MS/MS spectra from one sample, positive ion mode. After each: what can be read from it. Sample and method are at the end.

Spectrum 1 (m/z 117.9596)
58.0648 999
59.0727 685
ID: No confident match or formula. RT 7.1 min.

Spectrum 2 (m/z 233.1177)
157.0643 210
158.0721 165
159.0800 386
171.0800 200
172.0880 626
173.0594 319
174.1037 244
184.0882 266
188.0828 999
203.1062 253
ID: Composition C14H17O3+; not identified further. RT 7.3 min.
Peak formulas, by exact mass: 157.0643 C11H9O+ loss of C3H8O2; 158.0721 C11H10O+•; 159.0800 C11H11O+ loss of C3H6O2; 171.0800 C12H11O+ loss of C2H6O2; 172.0880 C12H12O+•; 173.0594 C11H9O2+ loss of C3H8O; 174.1037 C12H14O+•; 184.0882 C13H12O+•; 188.0828 C12H12O2+•; 203.1062 C13H15O2+ loss of CH2O

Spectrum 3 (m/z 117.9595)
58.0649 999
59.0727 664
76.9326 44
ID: No confident match or formula. RT 7.3 min.

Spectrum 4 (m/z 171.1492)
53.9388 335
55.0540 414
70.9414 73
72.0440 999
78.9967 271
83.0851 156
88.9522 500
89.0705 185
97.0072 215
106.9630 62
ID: Likely formula C9H18N2O ([M+H]+, ion C9H19N2O+). RT 7.4 min.
Candidates for C9H18N2O [M+H]+, with the chance of each: 3-Cyclohexyl-1,1-dimethylurea, CN(C)C(=O)NC1CCCCC1: 0.44; other: 0.56
Peak formulas, by exact mass: 55.0540 C4H7+ loss of C5H12N2O; 72.0440 C3H6NO+ loss of C6H13N; 83.0851 C6H11+ loss of C3H8N2O; 89.0705 C3H9N2O+ loss of C6H10

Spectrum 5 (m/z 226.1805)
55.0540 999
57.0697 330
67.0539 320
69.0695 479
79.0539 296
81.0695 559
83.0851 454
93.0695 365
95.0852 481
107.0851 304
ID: Composition C13H24NO2+; not identified further. RT 7.5 min.
Peak formulas, by exact mass: 55.0540 C4H7+ loss of C9H17NO2; 57.0697 C4H9+ loss of C9H15NO2; 67.0539 C5H7+ loss of C8H17NO2; 69.0695 C5H9+ loss of C8H15NO2; 79.0539 C6H7+ loss of C7H17NO2; 81.0695 C6H9+ loss of C7H15NO2; 83.0851 C6H11+ loss of C7H13NO2; 93.0695 C7H9+ loss of C6H15NO2; 95.0852 C7H11+ loss of C6H13NO2; 107.0851 C8H11+ loss of C5H13NO2

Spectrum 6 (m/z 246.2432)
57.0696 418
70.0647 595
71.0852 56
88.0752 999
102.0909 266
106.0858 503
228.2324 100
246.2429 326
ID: Composition C14H32NO2+; not identified further. RT 7.5 min.
Peak formulas, by exact mass: 57.0696 C4H9+ loss of C10H23NO2; 71.0852 C5H11+ loss of C9H21NO2; 228.2324 C14H30NO+ loss of H2O; 246.2429 C14H32NO2+ (precursor)

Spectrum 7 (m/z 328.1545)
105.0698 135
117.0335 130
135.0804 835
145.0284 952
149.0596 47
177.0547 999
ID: Composition C19H22NO4+; not identified further. RT 7.5 min.
Peak formulas, by exact mass: 105.0698 C8H9+; 117.0335 C8H5O+; 135.0804 C9H11O+ loss of C10H11NO3; 145.0284 C9H5O2+ loss of C10H17NO2; 149.0596 C9H9O2+ loss of C10H13NO2; 177.0547 C10H9O3+ loss of C9H13NO

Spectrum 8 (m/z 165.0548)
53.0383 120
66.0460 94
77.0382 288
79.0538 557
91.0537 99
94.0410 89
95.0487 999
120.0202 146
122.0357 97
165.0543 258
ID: Composition C9H9O3+; not identified further. RT 7.7 min.
Peak formulas, by exact mass: 53.0383 C4H5+ loss of C5H4O3; 77.0382 C6H5+ loss of C3H4O3; 79.0538 C6H7+ loss of C3H2O3; 91.0537 C7H7+ loss of C2H2O3; 95.0487 C6H7O+ loss of C3H2O2; 120.0202 C7H4O2+•; 165.0543 C9H9O3+ (precursor)

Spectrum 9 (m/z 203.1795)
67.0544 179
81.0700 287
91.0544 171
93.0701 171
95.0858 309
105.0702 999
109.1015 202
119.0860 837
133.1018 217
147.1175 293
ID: Composition C15H23+; not identified further. RT 7.9 min.
Peak formulas, by exact mass: 67.0544 C5H7+ loss of C10H16; 81.0700 C6H9+ loss of C9H14; 91.0544 C7H7+ loss of C8H16; 93.0701 C7H9+ loss of C8H14; 95.0858 C7H11+ loss of C8H12; 105.0702 C8H9+ loss of C7H14; 109.1015 C8H13+ loss of C7H10; 119.0860 C9H11+ loss of C6H12; 133.1018 C10H13+ loss of C5H10

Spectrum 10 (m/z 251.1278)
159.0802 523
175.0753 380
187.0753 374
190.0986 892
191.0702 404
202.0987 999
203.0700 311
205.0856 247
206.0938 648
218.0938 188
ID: Likely formula C14H18O4 ([M+H]+, ion C14H19O4+). RT 8.0 min.
Candidates, with the chance of each: 2,3,4-trimethoxy-5,7,8,9-tetrahydrobenzo[7]annulen-6-one, COc1cc2c(c(OC)c1OC)CC(=O)CCC2 as [M+H]+: 0.26; [2-(3,4,5-trimethoxyphenyl)oxolan-3-yl]methanol, COc1cc(C2OCCC2CO)cc(OC)c1OC as [M+H-H2O]+: 0.13; COc1cc(C=C2CC2CO)cc(OC)c1OC as [M+H]+: 0.04; other: 0.57
Peak formulas, by exact mass: 159.0802 C11H11O+ loss of C3H8O3; 175.0753 C11H11O2+ loss of C3H8O2; 187.0753 C12H11O2+ loss of C2H8O2; 190.0986 C12H14O2+•; 191.0702 C11H11O3+ loss of C3H8O; 202.0987 C13H14O2+•; 203.0700 C12H11O3+ loss of C2H8O; 205.0856 C12H13O3+ loss of C2H6O; 206.0938 C12H14O3+•; 218.0938 C13H14O3+•

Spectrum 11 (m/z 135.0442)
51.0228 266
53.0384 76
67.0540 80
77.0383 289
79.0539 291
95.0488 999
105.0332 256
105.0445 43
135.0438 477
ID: Composition C8H7O2+; not identified further. RT 8.0 min.
Peak formulas, by exact mass: 51.0228 C4H3+ loss of C4H4O2; 53.0384 C4H5+ loss of C4H2O2; 77.0383 C6H5+ loss of C2H2O2; 79.0539 C6H7+ loss of C2O2; 105.0332 C7H5O+ loss of CH2O; 135.0438 C8H7O2+ (precursor)

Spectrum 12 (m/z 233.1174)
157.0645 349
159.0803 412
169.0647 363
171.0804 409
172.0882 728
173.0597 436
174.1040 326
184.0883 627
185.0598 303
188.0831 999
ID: Composition C14H17O3+; not identified further. RT 8.1 min.
Peak formulas, by exact mass: 157.0645 C11H9O+ loss of C3H8O2; 159.0803 C11H11O+ loss of C3H6O2; 169.0647 C12H9O+ loss of C2H8O2; 171.0804 C12H11O+ loss of C2H6O2; 172.0882 C12H12O+•; 173.0597 C11H9O2+ loss of C3H8O; 174.1040 C12H14O+•; 184.0883 C13H12O+•; 185.0598 C12H9O2+ loss of C2H8O; 188.0831 C12H12O2+•

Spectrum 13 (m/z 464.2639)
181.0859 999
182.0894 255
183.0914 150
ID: Not annotated. RT 8.2 min.

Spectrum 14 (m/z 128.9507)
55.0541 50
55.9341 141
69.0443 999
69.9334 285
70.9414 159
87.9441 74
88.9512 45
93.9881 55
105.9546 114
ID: Not annotated. RT 8.2 min.

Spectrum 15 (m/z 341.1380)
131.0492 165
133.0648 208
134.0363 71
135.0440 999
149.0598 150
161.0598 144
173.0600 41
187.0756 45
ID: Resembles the [M+H-H2O]+ spectrum of Knemolic acid B (O=C(O)c1c(O)cccc1CCCCCCc1ccc2c(c1)OCO2, m/z 325.1434); the precursor differs by +O. (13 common, 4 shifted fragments) Ion formula C20H21O5+. Probably an extra oxygen (hydroxylated or oxidized form); the site is not known. Treat the relationship as a lead only. RT 8.6 min.
Peak formulas, by exact mass: 131.0492 C9H7O+; 133.0648 C9H9O+; 135.0440 C8H7O2+; 149.0598 C9H9O2+ loss of C11H12O3; 161.0598 C10H9O2+ loss of C10H12O3; 173.0600 C11H9O2+ loss of C9H12O3; 187.0756 C12H11O2+ loss of C8H10O3

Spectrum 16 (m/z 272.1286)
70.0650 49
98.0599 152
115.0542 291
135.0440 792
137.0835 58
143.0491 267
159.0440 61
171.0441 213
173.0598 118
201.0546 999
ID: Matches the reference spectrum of Piperyline. Formula C16H17NO3, ion [M+H]+, structure C1Oc2ccc(C=CC=CC(=O)N3CCCC3)cc2O1. RT 8.8 min.
Peak formulas, by exact mass: 98.0599 C5H8NO+ (piece *C(=O)N1CCCC1); 115.0542 C9H7+ loss of C7H11NO3; 135.0440 C8H7O2+ loss of C8H11NO; 143.0491 C10H7O+ loss of C6H11NO2; 159.0440 C10H7O2+ loss of C6H11NO; 171.0441 C11H7O2+ loss of C5H11NO; 173.0598 C11H9O2+ (piece *C=CC=Cc1ccc2c(c1)OCO2); 201.0546 C12H9O3+ (piece *C(=O)C=CC=Cc1ccc2c(c1)OCO2)

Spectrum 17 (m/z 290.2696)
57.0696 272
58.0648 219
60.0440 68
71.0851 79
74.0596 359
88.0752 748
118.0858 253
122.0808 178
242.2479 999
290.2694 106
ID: Composition C16H36NO3+; not identified further. RT 9.1 min.
Peak formulas, by exact mass: 57.0696 C4H9+; 58.0648 C3H8N+; 60.0440 C2H6NO+; 71.0851 C5H11+; 74.0596 C3H8NO+; 88.0752 C4H10NO+; 118.0858 C5H12NO2+ loss of C11H24O; 122.0808 C4H12NO3+ loss of C12H24; 242.2479 C15H32NO+ loss of CH4O2; 290.2694 C16H36NO3+ (precursor)

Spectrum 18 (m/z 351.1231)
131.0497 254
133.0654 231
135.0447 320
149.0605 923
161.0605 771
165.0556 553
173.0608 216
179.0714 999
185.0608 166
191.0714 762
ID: No annotation. RT 9.1 min.

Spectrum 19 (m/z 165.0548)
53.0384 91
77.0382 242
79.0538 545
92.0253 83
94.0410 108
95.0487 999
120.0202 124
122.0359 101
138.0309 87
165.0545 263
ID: Composition C9H9O3+; not identified further. May be an in-source fragment of scan 18. RT 9.2 min.
Peak formulas, by exact mass: 53.0384 C4H5+ loss of C5H4O3; 77.0382 C6H5+ loss of C3H4O3; 79.0538 C6H7+ loss of C3H2O3; 94.0410 C6H6O+•; 95.0487 C6H7O+ loss of C3H2O2; 120.0202 C7H4O2+•; 122.0359 C7H6O2+•; 165.0545 C9H9O3+ (precursor)

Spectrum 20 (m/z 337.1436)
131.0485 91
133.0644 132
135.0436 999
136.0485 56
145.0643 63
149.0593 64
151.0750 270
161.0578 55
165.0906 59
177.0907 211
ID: Composition C21H21O4+; not identified further. RT 9.2 min.
Peak formulas, by exact mass: 131.0485 C9H7O+; 133.0644 C9H9O+; 135.0436 C8H7O2+; 145.0643 C10H9O+ loss of C11H12O3; 149.0593 C9H9O2+ loss of C12H12O2; 151.0750 C9H11O2+ loss of C12H10O2; 165.0906 C10H13O2+ loss of C11H8O2; 177.0907 C11H13O2+ loss of C10H8O2

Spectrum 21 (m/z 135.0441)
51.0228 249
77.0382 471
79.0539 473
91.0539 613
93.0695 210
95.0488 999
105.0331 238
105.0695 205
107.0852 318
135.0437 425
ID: Composition C8H7O2+; not identified further. May be an in-source fragment of scan 20. RT 9.3 min.
Peak formulas, by exact mass: 51.0228 C4H3+ loss of C4H4O2; 77.0382 C6H5+ loss of C2H2O2; 79.0539 C6H7+ loss of C2O2; 91.0539 C7H7+ loss of CO2; 105.0331 C7H5O+ loss of CH2O; 135.0437 C8H7O2+ (precursor)

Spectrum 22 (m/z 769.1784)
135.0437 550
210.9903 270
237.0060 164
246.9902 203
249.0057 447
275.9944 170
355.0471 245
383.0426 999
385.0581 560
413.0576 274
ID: Unassigned. RT 9.3 min.

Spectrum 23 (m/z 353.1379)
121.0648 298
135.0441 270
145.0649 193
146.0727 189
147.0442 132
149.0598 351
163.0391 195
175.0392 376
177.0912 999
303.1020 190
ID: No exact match. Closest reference: arctigenin, COc1cc(CC2C(=O)OCC2Cc2ccc(OC)c(OC)c2)ccc1O ([M+H-H2O]+ 355.1540), shifted by -2.0157 (-H2). (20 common, 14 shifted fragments) That gives C21H21O5+. RT 9.5 min.
Peak formulas, by exact mass: 121.0648 C8H9O+; 135.0441 C8H7O2+; 145.0649 C10H9O+; 146.0727 C10H10O+•; 147.0442 C9H7O2+; 149.0598 C9H9O2+; 163.0391 C9H7O3+ loss of C12H14O2; 175.0392 C10H7O3+ loss of C11H14O2; 177.0912 C11H13O2+ loss of C10H8O3; 303.1020 C20H15O3+ loss of CH6O2

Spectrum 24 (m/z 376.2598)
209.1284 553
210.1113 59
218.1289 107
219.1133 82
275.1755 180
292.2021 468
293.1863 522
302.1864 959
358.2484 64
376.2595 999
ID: Composition C21H34N3O3+; not identified further. Likely class: Benzene and substituted derivatives. RT 9.7 min.
Peak formulas, by exact mass: 209.1284 C11H17N2O2+ loss of C10H17NO; 210.1113 C11H16NO3+ loss of C10H18N2; 218.1289 C12H16N3O+ loss of C9H18O2; 275.1755 C16H23N2O2+ loss of C5H11NO; 292.2021 C16H26N3O2+ loss of C5H8O; 293.1863 C16H25N2O3+ loss of C5H9N; 302.1864 C17H24N3O2+ loss of C4H10O; 358.2484 C21H32N3O2+ loss of H2O; 376.2595 C21H34N3O3+ (precursor)

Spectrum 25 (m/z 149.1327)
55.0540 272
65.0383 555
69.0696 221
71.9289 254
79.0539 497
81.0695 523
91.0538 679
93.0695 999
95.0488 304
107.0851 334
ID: Composition C11H17+; not identified further. RT 9.8 min.
Peak formulas, by exact mass: 55.0540 C4H7+ loss of C7H10; 65.0383 C5H5+ loss of C6H12; 69.0696 C5H9+ loss of C6H8; 79.0539 C6H7+ loss of C5H10; 81.0695 C6H9+ loss of C5H8; 91.0538 C7H7+ loss of C4H10; 93.0695 C7H9+ loss of C4H8; 107.0851 C8H11+ loss of C3H6

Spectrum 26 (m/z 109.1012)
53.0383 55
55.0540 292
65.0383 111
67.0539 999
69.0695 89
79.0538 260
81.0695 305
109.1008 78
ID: Composition C8H13+; not identified further. RT 10.1 min.
Peak formulas, by exact mass: 53.0383 C4H5+ loss of C4H8; 55.0540 C4H7+ loss of C4H6; 65.0383 C5H5+ loss of C3H8; 67.0539 C5H7+ loss of C3H6; 69.0695 C5H9+ loss of C3H4; 79.0538 C6H7+ loss of C2H6; 81.0695 C6H9+ loss of C2H4; 109.1008 C8H13+ (precursor)

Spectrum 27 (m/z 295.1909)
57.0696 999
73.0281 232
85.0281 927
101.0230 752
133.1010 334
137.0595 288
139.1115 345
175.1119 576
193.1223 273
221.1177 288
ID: Composition C17H27O4+; not identified further. RT 10.2 min.
Peak formulas, by exact mass: 57.0696 C4H9+; 73.0281 C3H5O2+; 85.0281 C4H5O2+; 101.0230 C4H5O3+ loss of C13H22O; 133.1010 C10H13+ loss of C7H14O4; 137.0595 C8H9O2+ loss of C9H18O2; 139.1115 C9H15O+ loss of C8H12O3; 175.1119 C12H15O+ loss of C5H12O3; 193.1223 C12H17O2+ loss of C5H10O2

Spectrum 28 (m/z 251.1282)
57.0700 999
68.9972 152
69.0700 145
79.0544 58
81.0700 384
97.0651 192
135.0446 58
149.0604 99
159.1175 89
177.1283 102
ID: Likely formula C14H18O4 ([M+H]+, ion C14H19O4+). RT 10.3 min.
Candidates for C14H18O4 [M+H]+, with the chance of each: 3,6-ditert-butylfuro[3,2-b]furan-2,5-dione, CC(C)(C)C1=C2OC(=O)C(C(C)(C)C)=C2OC1=O: 0.10; 1,4-ditert-butylfuro[3,4-c]furan-3,6-dione, CC(C)(C)C1=C2C(=O)OC(C(C)(C)C)=C2C(=O)O1: 0.07; C=CC1(C)COC(=O)C12OC(C(C)CC)=CC2=O: 0.06; other: 0.77
Peak formulas, by exact mass: 57.0700 C4H9+ loss of C10H10O4; 68.9972 C3HO2+ loss of C11H18O2; 69.0700 C5H9+ loss of C9H10O4; 79.0544 C6H7+ loss of C8H12O4; 81.0700 C6H9+ loss of C8H10O4; 97.0651 C6H9O+ loss of C8H10O3; 135.0446 C8H7O2+ loss of C6H12O2

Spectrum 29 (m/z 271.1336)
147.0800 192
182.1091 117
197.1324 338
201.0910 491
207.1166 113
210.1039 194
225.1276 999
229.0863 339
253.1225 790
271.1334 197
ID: Composition C17H19O3+; not identified further. RT 10.4 min.
Peak formulas, by exact mass: 147.0800 C10H11O+ loss of C7H8O2; 182.1091 C14H14+•; 197.1324 C15H17+ loss of C2H2O3; 201.0910 C13H13O2+ loss of C4H6O; 207.1166 C16H15+ loss of CH2O2 + H2O; 210.1039 C15H14O+•; 225.1276 C16H17O+ loss of CH2O2; 253.1225 C17H17O2+ loss of H2O; 271.1334 C17H19O3+ (precursor)

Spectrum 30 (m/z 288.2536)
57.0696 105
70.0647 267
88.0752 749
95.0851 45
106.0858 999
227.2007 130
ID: [M+H]+ of Lauryl diethanolamide (C16H33NO3); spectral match. CCCCCCCCCCCC(=O)N(CCO)CCO Chain, branch and double-bond positions are not determined. RT 10.6 min.
Peak formulas, by exact mass: 57.0696 C4H9+; 70.0647 C4H8N+; 88.0752 C4H10NO+; 95.0851 C7H11+ loss of C9H23NO3; 106.0858 C4H12NO2+ loss of C12H22O; 227.2007 C14H27O2+ loss of C2H7NO

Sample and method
Species: Piper nigrum
This injection: method: Orbitrap ID-X, LC-MS/MS
Dataset: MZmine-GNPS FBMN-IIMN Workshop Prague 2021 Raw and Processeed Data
